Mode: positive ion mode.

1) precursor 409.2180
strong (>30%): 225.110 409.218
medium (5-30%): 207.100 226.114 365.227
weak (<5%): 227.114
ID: Ion C20H34NaO7+, likely [M+Na]+ of C20H34O7; structure open. Likely class: Carboxylic acids and derivatives. Eluted at 533 s.
Candidates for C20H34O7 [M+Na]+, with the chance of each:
  CC(O)CC1CCC(C(C)C(=O)OC(C)CC2CCC(C(C)C(=O)O)O2)O1 (0.21)
  not listed (0.79)
Peak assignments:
  m/z 225.110 C10H18NaO4+ (loss of C10H16O3)
  m/z 365.227 C19H34NaO5+ (loss of CO2)
  m/z 409.218 precursor

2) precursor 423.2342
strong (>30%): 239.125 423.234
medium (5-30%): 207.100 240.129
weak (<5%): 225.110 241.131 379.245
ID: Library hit: Bonactin; C21H36O7; [M+Na]+; CCC(O)CC1CCC(C(C)C(=O)OC(C)CC2CCC(C(C)C(=O)O)O2)O1. Class: Organic acids and derivatives / Carboxylic acids and derivatives. Eluted at 565 s.
Peak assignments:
  m/z 239.125 C11H20NaO4+ (loss of C10H16O3)
  m/z 379.245 C20H36NaO5+ (loss of CO2)
  m/z 423.234 precursor

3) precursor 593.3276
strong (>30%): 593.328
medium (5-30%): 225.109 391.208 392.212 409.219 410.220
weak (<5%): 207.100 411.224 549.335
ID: Ion C30H50NaO10+, likely [M+Na]+ of C30H50O10; structure open. Likely class: Carboxylic acids and derivatives. Eluted at 631 s.
Candidates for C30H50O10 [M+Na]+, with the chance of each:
  CC(O)CC1CCC(C(C)C(=O)OC(C)CC2CCC(C(C)C(=O)OC(C)CC3CCC(C(C)C(=O)O)O3)O2)O1 (in silico) (0.13)
  O=C(O)CCCCCCCCC(=O)OC(=O)CCCCCCCCC(=O)OC(=O)CCCCCCCCC(=O)O (0.08)
  not listed (0.79)
Peak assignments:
  m/z 225.109 C10H18NaO4+
  m/z 549.335 C29H50NaO8+ (loss of CO2)
  m/z 593.328 precursor

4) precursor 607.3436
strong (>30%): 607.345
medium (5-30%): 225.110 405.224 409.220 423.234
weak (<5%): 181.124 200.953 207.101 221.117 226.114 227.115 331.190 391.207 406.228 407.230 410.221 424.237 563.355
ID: Ion C31H52NaO10+, likely [M+Na]+ of C31H52O10; structure open. Likely class: Carboxylic acids and derivatives. Eluted at 649 s.
Candidates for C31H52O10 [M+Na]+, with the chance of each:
  CCC(O)CC1CCC(C(C)C(=O)OC(C)CC2CCC(C(C)C(=O)OC(C)CC3CCC(C(C)C(=O)O)O3)O2)O1 (0.22)
  CCC(CC1CCC(C(C)C(=O)O)O1)OC(=O)C(C)C1CCC(CC(C)OC(=O)C(C)C2CCC(CC(C)O)O2)O1 (in silico) (0.07)
  not listed (0.71)
Peak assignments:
  m/z 181.124 C11H17O2+
  m/z 391.207 C20H32NaO6+
  m/z 563.355 C30H52NaO8+ (loss of CO2)
  m/z 607.345 precursor

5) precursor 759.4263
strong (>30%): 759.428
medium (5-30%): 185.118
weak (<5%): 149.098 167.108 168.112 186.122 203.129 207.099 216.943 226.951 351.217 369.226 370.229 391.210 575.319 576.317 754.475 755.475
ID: The ion is C40H64NaO12+. Likely class: Macrolides and analogues. Eluted at 746 s.
Peak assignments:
  m/z 149.098 C10H13O+
  m/z 167.108 C10H15O2+
  m/z 185.118 C10H17O3+
  m/z 203.129 C10H19O4+
  m/z 207.099 C10H16NaO3+
  m/z 759.428 precursor

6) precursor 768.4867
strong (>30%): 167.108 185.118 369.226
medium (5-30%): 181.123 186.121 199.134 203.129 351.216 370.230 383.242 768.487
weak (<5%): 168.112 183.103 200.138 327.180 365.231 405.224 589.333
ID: Formula C41H66O12, ion [M+NH4]+. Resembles Monactin (CCC1CC2CCC(O2)C(C)C(=O)OC(C)CC2CCC(O2)C(C)C(=O)OC(C)CC2CCC(O2)C(C)C(=O)OC(C)CC2CCC(O2)C(C)C(=O)O1) but not peak for peak; possibly an isomer. Class: Phenylpropanoids and polyketides / Macrolides and analogues. Eluted at 758 s.
Peak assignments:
  m/z 167.108 C10H15O2+
  m/z 181.123 C11H17O2+
  m/z 183.103 C10H15O3+
  m/z 185.118 C10H17O3+
  m/z 199.134 C11H19O3+
  m/z 203.129 C10H19O4+
  m/z 768.487 precursor

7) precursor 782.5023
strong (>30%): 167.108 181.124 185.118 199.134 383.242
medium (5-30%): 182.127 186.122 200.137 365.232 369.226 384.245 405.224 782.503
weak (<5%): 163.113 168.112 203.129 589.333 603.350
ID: Dinactin, CCC1CC2CCC(O2)C(C)C(=O)OC(CC)CC2CCC(O2)C(C)C(=O)OC(C)CC2CCC(O2)C(C)C(=O)OC(C)CC2CCC(O2)C(C)C(=O)O1 or a close isomer (C42H68O12, [M+NH4]+). Likely class: Macrolides and analogues. Eluted at 768 s.
Candidates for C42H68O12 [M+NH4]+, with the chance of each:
  Dinactin, CCC1CC2CCC(O2)C(C)C(=O)OC(CC)CC2CCC(O2)C(C)C(=O)OC(C)CC2CCC(O2)C(C)C(=O)OC(C)CC2CCC(O2)C(C)C(=O)O1 (0.95)
  not listed (0.05)
Peak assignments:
  m/z 167.108 C10H15O2+
  m/z 181.124 C11H17O2+
  m/z 185.118 C10H17O3+
  m/z 199.134 C11H19O3+
  m/z 203.129 C10H19O4+
  m/z 782.503 precursor

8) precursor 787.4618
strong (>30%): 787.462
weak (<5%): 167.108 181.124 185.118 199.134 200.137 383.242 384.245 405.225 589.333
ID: Dinactin, CCC1CC2CCC(O2)C(C)C(=O)OC(CC)CC2CCC(O2)C(C)C(=O)OC(C)CC2CCC(O2)C(C)C(=O)OC(C)CC2CCC(O2)C(C)C(=O)O1 or a close isomer (C42H68O12, [M+Na]+). Likely class: Macrolides and analogues. Eluted at 770 s.
Candidates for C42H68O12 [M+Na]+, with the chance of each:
  Dinactin, CCC1CC2CCC(O2)C(C)C(=O)OC(C)CC2CCC(O2)C(C)C(=O)OC(CC)CC2CCC(O2)C(C)C(=O)OC(C)CC2CCC(O2)C(C)C(=O)O1 (0.57)
  not listed (0.43)
Peak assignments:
  m/z 167.108 C10H15O2+
  m/z 181.124 C11H17O2+
  m/z 185.118 C10H17O3+
  m/z 199.134 C11H19O3+
  m/z 787.462 precursor

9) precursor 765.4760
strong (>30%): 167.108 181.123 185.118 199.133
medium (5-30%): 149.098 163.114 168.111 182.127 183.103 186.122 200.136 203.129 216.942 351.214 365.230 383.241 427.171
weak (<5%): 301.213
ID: Tentative: Dinactin (C42H68O12, [M+H]+), CCC1CC2CCC(O2)C(C)C(=O)OC(C)CC2CCC(O2)C(C)C(=O)OC(CC)CC2CCC(O2)C(C)C(=O)OC(C)CC2CCC(O2)C(C)C(=O)O1, or a close isomer. Class: Phenylpropanoids and polyketides / Macrolides and analogues. Eluted at 771 s.
Peak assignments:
  m/z 167.108 C10H15O2+
  m/z 181.123 C11H17O2+
  m/z 185.118 C10H17O3+
  m/z 199.133 C11H19O3+
  m/z 203.129 C10H19O4+

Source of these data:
Sample origin: Streptomyces
Instrument: Bruker maXis ESI Quadrupole TOF
Preparation in this study: Strains grown on YPM agar up to 14 days; agar cores extracted with MeOH, SPE (Evolute ABN), C18 UPLC with water/MeOH 0.1% formic acid gradient, Bruker maXis Q-TOF positive ESI, m/z 150-1550.
Medium: YPM agar
Extract: methanol, solid phase extraction
Material: agar culture extract
Keywords: Streptomyces, Insect-associated
Accession: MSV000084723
